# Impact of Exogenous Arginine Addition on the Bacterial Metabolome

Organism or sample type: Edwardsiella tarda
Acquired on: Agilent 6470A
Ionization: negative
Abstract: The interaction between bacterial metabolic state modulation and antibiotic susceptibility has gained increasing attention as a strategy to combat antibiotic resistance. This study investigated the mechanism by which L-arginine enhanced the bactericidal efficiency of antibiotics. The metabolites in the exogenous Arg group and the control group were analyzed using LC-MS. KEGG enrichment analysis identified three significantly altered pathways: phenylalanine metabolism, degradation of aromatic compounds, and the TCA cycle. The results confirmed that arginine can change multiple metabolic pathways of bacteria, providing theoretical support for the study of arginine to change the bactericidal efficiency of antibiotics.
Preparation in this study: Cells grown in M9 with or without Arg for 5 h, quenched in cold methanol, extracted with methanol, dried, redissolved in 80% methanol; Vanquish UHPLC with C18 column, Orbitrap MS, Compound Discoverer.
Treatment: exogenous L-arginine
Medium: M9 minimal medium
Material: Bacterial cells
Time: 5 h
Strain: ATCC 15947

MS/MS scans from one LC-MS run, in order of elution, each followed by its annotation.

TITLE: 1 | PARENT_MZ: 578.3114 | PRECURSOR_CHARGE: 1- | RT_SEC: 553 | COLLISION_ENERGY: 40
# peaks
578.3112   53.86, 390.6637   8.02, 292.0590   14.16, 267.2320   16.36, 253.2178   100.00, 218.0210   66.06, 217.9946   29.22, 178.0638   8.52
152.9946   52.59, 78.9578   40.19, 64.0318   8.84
C27H49NO10P-; most likely C27H50NO10P as [M-H]-. No structure assigned. Likely class: Glycerophospholipids. Estimated probability 0.91.
Peaks:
  m/z 78.9578 O3P-
  m/z 152.9946 C3H6O5P-
  m/z 218.0210 C7H9NO5P-
  m/z 253.2178 C16H29O2-
  m/z 267.2320 C17H31O2-
  m/z 578.3112 C27H49NO10P- precursor
Structure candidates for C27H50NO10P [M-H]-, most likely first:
  CCCCCCC=CCCCCCCCC(=O)OCC(O)COP(=O)(O)OCC(NC(=O)CCCC)C(=O)O 14%
  CCCCCCC=CCCCCCCCC(=O)NC(COP(=O)(O)OCC(O)COC(=O)CCCC)C(=O)O 3%
  other 83%

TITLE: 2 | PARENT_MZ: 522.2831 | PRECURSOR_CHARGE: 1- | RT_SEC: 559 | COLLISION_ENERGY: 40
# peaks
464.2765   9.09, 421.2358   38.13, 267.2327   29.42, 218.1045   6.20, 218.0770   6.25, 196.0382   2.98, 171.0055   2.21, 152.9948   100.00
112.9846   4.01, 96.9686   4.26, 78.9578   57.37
Ion formula C24H45NO9P-; adduct and structure open. Likely class: Glycerophospholipids. Estimated probability 1.00.
Peaks:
  m/z 78.9578 O3P-
  m/z 96.9686 H2O4P-
  m/z 152.9948 C3H6O5P-
  m/z 218.0770 C5H17NO6P-
  m/z 267.2327 C17H31O2-
  m/z 464.2765 C22H43NO7P- loss of C2H2O2

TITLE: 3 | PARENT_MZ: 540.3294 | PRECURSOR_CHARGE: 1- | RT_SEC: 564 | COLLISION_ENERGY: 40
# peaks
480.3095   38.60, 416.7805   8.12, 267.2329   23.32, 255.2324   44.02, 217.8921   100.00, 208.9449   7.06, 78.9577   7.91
Level 3: LPC 16:0 | C24H50NO7P | [M+HCOO]-. The spectrum gives chain length, not branching or attachment site.
Peaks:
  m/z 78.9577 O3P-
  m/z 255.2324 C16H31O2-
  m/z 480.3095 C23H47NO7P- loss of C2H4O2

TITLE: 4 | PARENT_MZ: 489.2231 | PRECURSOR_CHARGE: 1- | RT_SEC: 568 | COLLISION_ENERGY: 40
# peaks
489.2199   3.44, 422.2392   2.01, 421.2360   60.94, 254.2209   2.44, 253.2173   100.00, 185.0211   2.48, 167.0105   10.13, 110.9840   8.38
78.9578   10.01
C21H39NaO9P-; most likely C20H39O7P as [M-H+HCOONa]-. No structure assigned. Likely class: Glycerophospholipids. This ion alone may not settle the call. Estimated probability 0.90.
Peaks:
  m/z 78.9578 O3P-
  m/z 253.2173 C16H29O2-
  m/z 489.2199 C21H39NaO9P- precursor

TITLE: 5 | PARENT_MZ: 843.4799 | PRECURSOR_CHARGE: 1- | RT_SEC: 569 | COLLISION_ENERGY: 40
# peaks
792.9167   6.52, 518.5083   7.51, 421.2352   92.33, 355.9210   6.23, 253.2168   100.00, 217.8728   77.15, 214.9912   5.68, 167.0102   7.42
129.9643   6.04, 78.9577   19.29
Ion formula C40H77O14P2-; adduct and structure open. Likely class: Glycerophospholipids. This ion alone may not settle the call. Estimated probability 0.91.
Peaks:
  m/z 78.9577 O3P-
  m/z 167.0102 C4H8O5P-
  m/z 253.2168 C16H29O2-

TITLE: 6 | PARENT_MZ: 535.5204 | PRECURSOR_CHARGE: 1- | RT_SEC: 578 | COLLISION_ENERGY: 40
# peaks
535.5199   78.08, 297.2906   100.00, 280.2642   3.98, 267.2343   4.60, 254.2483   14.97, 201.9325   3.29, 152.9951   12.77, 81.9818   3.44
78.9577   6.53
C34H67N2O2-; most likely C34H68N2O2 as [M-H]-. No structure assigned. Estimated probability 0.97.
Peaks:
  m/z 254.2483 C16H32NO-
  m/z 297.2906 C18H37N2O-
  m/z 535.5199 C34H67N2O2- precursor
Structure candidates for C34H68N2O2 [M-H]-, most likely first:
  N-[2-(hexadecanoylamino)ethyl]hexadecanamide, CCCCCCCCCCCCCCCC(=O)NCCNC(=O)CCCCCCCCCCCCCCC 31%
  other 69%

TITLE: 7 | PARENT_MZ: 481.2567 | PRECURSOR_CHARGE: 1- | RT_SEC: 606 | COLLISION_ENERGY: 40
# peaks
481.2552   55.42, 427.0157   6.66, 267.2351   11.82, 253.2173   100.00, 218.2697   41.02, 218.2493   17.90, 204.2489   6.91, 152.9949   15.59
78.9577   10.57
Ion formula C22H42O9P-; adduct and structure open. Likely class: Glycerophospholipids. This ion alone may not settle the call. Estimated probability 0.94.
Peaks:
  m/z 78.9577 O3P-
  m/z 152.9949 C3H6O5P-
  m/z 253.2173 C16H29O2-
  m/z 481.2552 C22H42O9P- precursor

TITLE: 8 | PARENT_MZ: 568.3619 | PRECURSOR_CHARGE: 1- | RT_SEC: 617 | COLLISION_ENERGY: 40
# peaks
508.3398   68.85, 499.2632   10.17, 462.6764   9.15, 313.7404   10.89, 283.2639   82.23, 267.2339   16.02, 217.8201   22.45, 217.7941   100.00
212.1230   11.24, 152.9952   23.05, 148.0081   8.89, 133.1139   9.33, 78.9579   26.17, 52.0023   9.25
Level 3: LPC 18:0 | C26H54NO7P | [M+HCOO]-.
Peaks:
  m/z 78.9579 O3P-
  m/z 152.9952 C3H6O5P-
  m/z 267.2339 C17H31O2-
  m/z 283.2639 C18H35O2-
  m/z 508.3398 C25H51NO7P- loss of C2H4O2

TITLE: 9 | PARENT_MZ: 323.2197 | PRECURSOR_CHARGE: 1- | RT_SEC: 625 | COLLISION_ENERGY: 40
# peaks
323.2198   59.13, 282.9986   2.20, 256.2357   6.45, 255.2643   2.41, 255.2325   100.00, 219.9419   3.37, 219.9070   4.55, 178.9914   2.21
Ion formula C17H32NaO4-; adduct and structure open. Likely class: Fatty Acyls. This ion alone may not settle the call. Estimated probability 0.94.
Peaks:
  m/z 255.2325 C16H31O2- loss of CHNaO2
  m/z 323.2198 C17H32NaO4- precursor

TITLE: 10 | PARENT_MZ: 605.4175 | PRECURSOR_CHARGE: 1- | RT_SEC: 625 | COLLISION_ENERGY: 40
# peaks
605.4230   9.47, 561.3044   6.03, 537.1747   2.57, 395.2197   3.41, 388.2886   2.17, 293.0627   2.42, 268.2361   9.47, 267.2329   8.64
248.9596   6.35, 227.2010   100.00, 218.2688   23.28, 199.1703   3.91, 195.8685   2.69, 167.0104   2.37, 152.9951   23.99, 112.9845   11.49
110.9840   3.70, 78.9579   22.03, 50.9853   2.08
C32H62O8P-; most likely C32H63O8P as [M-H]-. No structure assigned. Likely class: Glycerophospholipids. Estimated probability 0.93.
Peaks:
  m/z 78.9579 O3P-
  m/z 152.9951 C3H6O5P-
  m/z 227.2010 C14H27O2-
  m/z 267.2329 C17H31O2-
Structure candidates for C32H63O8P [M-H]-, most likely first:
  CCCCCCCCCCCCCC(=O)OCC(COP(=O)(O)OC)OC(=O)CCCCCCCCCCCCC 30%
  CCCCCCCCCCCCCC(=O)OCC(COP(=O)(O)CO)OC(=O)CCCCCCCCCCCCC 4%
  CCCCCCCCCCCCCCC(=O)OC(COC(=O)CCCCCCCCCCCC)COP(=O)(O)OC 3%
  CCCCCCCCCCCCCCCC(=O)OCC(COP(=O)(O)OC)OC(=O)CCCCCCCCCCC 3%
  other 60%

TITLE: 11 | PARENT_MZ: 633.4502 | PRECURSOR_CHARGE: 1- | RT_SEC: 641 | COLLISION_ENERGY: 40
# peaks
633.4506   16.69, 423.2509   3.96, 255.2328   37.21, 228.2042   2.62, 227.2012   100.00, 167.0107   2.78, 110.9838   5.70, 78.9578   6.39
Ion formula C34H66O8P-; adduct and structure open. Likely class: Glycerophospholipids. Estimated probability 1.00.
Peaks:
  m/z 78.9578 O3P-
  m/z 110.9838 CH4O4P-
  m/z 227.2012 C14H27O2-
  m/z 255.2328 C16H31O2-
  m/z 633.4506 C34H66O8P- precursor

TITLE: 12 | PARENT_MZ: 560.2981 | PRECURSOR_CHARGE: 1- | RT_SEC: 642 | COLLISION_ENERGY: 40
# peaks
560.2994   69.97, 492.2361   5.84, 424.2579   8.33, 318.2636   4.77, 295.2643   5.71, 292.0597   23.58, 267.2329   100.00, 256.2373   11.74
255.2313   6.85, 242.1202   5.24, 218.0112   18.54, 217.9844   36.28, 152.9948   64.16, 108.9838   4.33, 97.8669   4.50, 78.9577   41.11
Ion formula C27H47NO9P-; adduct and structure open. Estimated probability 0.94.
Peaks:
  m/z 78.9577 O3P-
  m/z 152.9948 C3H6O5P-
  m/z 217.9844 C6H5NO6P-
  m/z 255.2313 C16H31O2-
  m/z 267.2329 C17H31O2-
  m/z 295.2643 C19H35O2-
  m/z 318.2636 C17H36NO4-
  m/z 424.2579 C23H39NO4P-
  m/z 492.2361 C22H39NO9P- loss of C5H8
  m/z 560.2994 C27H47NO9P- precursor

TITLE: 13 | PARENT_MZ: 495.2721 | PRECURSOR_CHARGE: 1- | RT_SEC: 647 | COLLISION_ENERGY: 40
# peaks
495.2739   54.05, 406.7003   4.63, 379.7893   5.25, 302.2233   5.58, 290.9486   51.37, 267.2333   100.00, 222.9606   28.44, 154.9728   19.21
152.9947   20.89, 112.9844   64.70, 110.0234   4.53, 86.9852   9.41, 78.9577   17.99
Ion formula C23H44O9P-; adduct and structure open. Likely class: Glycerophospholipids. Estimated probability 0.97.
Peaks:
  m/z 78.9577 O3P-
  m/z 152.9947 C3H6O5P-
  m/z 154.9728 C2H4O6P-
  m/z 267.2333 C17H31O2-
  m/z 495.2739 C23H44O9P- precursor

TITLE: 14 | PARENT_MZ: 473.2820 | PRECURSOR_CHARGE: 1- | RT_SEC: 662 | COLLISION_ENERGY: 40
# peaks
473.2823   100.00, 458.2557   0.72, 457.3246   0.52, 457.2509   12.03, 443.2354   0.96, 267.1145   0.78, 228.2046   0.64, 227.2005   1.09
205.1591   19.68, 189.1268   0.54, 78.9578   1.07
C28H42O4P-; most likely C28H43O4P as [M-H]-. No structure assigned. Estimated probability 0.99.
Peaks:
  m/z 78.9578 O3P-
  m/z 205.1591 C14H21O-
  m/z 443.2354 C26H36O4P- loss of C2H6
  m/z 457.2509 C27H38O4P- loss of CH4
  m/z 473.2823 C28H42O4P- precursor
Structure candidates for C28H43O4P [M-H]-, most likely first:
  bis(2,4-ditert-butylphenyl) hydrogen phosphate, CC(C)(C)c1ccc(OP(=O)(O)Oc2ccc(C(C)(C)C)cc2C(C)(C)C)c(C(C)(C)C)c1 44%
  bis(3,5-ditert-butyl-4-hydroxyphenyl)phosphinic acid, CC(C)(C)c1cc(P(=O)(O)c2cc(C(C)(C)C)c(O)c(C(C)(C)C)c2)cc(C(C)(C)C)c1O 11%
  bis(3,5-ditert-butylphenyl) hydrogen phosphate, CC(C)(C)c1cc(OP(=O)(O)Oc2cc(C(C)(C)C)cc(C(C)(C)C)c2)cc(C(C)(C)C)c1 4%
  other 41%

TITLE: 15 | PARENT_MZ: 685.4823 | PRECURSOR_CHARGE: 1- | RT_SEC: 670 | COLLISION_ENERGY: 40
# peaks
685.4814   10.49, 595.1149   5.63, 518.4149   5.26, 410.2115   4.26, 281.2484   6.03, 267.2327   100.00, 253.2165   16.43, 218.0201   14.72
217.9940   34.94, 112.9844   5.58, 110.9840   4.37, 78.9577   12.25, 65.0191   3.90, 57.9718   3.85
C38H70O8P-; most likely C38H71O8P as [M-H]-. No structure assigned. Likely class: Glycerophospholipids. Estimated probability 0.92.
Peaks:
  m/z 78.9577 O3P-
  m/z 110.9840 CH4O4P-
  m/z 253.2165 C16H29O2-
  m/z 267.2327 C17H31O2-
  m/z 281.2484 C18H33O2-
  m/z 685.4814 C38H70O8P- precursor
Structure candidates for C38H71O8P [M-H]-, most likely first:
  CCCCCCCC=CCCCCCCCC(=O)OCC(COP(=O)(O)OC)OC(=O)CCCCCCCC=CCCCCCCC 11%
  CCCCCCC=CCCCCCCCC(=O)OCC(COP(=O)(O)OCC)OC(=O)CCCCCCCC=CCCCCCCC 6%
  other 83%

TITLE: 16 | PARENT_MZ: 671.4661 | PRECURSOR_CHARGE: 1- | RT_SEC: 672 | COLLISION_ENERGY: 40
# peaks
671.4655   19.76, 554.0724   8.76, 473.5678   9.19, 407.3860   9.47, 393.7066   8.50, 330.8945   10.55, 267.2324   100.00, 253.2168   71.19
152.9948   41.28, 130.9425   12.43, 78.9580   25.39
[M-H]- of PA 17:1_17:1, C37H69O8P (rule-based lipid annotation). Chain lengths come from the fragments; sn-positions and double-bond positions are open.
Peaks:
  m/z 78.9580 O3P-
  m/z 152.9948 C3H6O5P-
  m/z 253.2168 C16H29O2-
  m/z 267.2324 C17H31O2-
  m/z 407.3860 C27H51O2-
  m/z 671.4655 C37H68O8P- precursor

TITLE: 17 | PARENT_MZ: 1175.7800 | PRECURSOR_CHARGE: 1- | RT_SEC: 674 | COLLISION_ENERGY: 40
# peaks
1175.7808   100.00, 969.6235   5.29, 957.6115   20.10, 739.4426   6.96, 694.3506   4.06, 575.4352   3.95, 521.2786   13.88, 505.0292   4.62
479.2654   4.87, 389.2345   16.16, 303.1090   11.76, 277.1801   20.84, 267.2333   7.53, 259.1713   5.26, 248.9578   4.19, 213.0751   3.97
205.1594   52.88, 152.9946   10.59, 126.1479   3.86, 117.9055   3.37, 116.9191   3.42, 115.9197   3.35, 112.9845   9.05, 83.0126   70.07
C73H107O12-; most likely C73H108O12 as [M-H]-. No structure assigned. Likely class: Carboxylic acids and derivatives. Estimated probability 0.94.
Peaks:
  m/z 83.0126 C4H3O2-
  m/z 205.1594 C14H21O-
  m/z 213.0751 C10H13O5-
  m/z 259.1713 C17H23O2-
  m/z 267.2333 C17H31O2-
  m/z 277.1801 C17H25O3-
  m/z 303.1090 C13H19O8-
  m/z 389.2345 C23H33O5-
  m/z 479.2654 C26H39O8-
  m/z 739.4426 C43H63O10-
  m/z 969.6235 C63H85O8-
  m/z 1175.7808 C73H107O12- precursor
Structure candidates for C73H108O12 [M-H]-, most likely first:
  Antioxidant 1010, CC(C)(C)c1cc(CCC(=O)OCC(COC(=O)CCc2cc(C(C)(C)C)c(O)c(C(C)(C)C)c2)(COC(=O)CCc2cc(C(C)(C)C)c(O)c(C(C)(C)C)c2)COC(=O)CCc2cc(C(C)(C)C)c(O)c(C(C)(C)C)c2)cc(C(C)(C)C)c1O 30%
  CC(C)(C)c1cc(CCC(=O)OCC(COC(=O)CCc2cc(C(C)(C)C)c(O)c(C(C)(C)C)c2)(COC(=O)CCc2cc(C(C)(C)C)c(O)c(C(C)(C)C)c2)COC(C=O)Cc2cc(C(C)(C)C)c(O)c(C(C)(C)C)c2)cc(C(C)(C)C)c1O 12%
  CC(OC(=O)CCc1cc(C(C)(C)C)c(O)c(C(C)(C)C)c1)C(OC(=O)CCc1cc(C(C)(C)C)c(O)c(C(C)(C)C)c1)C(COC(=O)CCc1cc(C(C)(C)C)c(O)c(C(C)(C)C)c1)OC(=O)CCc1cc(C(C)(C)C)c(O)c(C(C)(C)C)c1 5%
  CCCC(OC(=O)CCc1cc(C(C)(C)C)c(O)c(C(C)(C)C)c1)C(OC(=O)CCc1cc(C(C)(C)C)c(O)c(C(C)(C)C)c1)(OC(=O)CCc1cc(C(C)(C)C)c(O)c(C(C)(C)C)c1)OC(=O)CCc1cc(C(C)(C)C)c(O)c(C(C)(C)C)c1 3%
  other 50%
